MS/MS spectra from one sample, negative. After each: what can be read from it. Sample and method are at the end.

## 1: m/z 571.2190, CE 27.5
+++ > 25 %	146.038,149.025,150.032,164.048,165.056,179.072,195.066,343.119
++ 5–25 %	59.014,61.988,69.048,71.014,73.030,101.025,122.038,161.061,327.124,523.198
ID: Composition C30H35O11-; not identified further.
Annotated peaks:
m/z 59.014 C2H3O2-
m/z 71.014 C3H3O2-
m/z 73.030 C3H5O2-
m/z 101.025 C4H5O3-
m/z 122.038 C7H6O2-•
m/z 146.038 C9H6O2-•
m/z 149.025 C8H5O3-
m/z 150.032 C8H6O3-•
m/z 161.061 C10H9O2-
m/z 164.048 C9H8O3-•
m/z 165.056 C9H9O3-
m/z 179.072 C10H11O3-
m/z 195.066 C10H11O4-
m/z 327.124 C19H19O5-
m/z 343.119 C19H19O6-
m/z 523.198 C29H31O9- (loss of CH4O2)

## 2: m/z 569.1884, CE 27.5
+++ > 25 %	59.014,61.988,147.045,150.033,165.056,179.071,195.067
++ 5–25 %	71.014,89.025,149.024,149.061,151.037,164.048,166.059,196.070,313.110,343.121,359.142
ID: Composition C26H33O14-; not identified further.
Annotated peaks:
m/z 59.014 C2H3O2-
m/z 71.014 C3H3O2-
m/z 89.025 C3H5O3-
m/z 147.045 C9H7O2-
m/z 149.024 C8H5O3-
m/z 149.061 C9H9O2-
m/z 150.033 C8H6O3-•
m/z 164.048 C9H8O3-•
m/z 165.056 C9H9O3-
m/z 179.071 C10H11O3-
m/z 195.067 C10H11O4-

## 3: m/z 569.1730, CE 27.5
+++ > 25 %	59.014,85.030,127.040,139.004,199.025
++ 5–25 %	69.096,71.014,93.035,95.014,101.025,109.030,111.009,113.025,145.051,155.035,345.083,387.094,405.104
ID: Composition C22H33O17-; not identified further.
Annotated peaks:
m/z 59.014 C2H3O2-
m/z 71.014 C3H3O2-
m/z 85.030 C4H5O2-
m/z 93.035 C6H5O-
m/z 95.014 C5H3O2-
m/z 101.025 C4H5O3-
m/z 109.030 C6H5O2-
m/z 111.009 C5H3O3-
m/z 113.025 C5H5O3-
m/z 127.040 C6H7O3-
m/z 145.051 C6H9O4-
m/z 155.035 C7H7O4-
m/z 199.025 C8H7O6-
m/z 345.083 C14H17O10-
m/z 387.094 C16H19O11-
m/z 405.104 C16H21O12-

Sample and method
Study organism: Platycodon grandiflorus
Acquired on: Q Exactive
Dataset: Reference metabolome of Platycodon grandiflorus, several tissues, redundant spectra removed
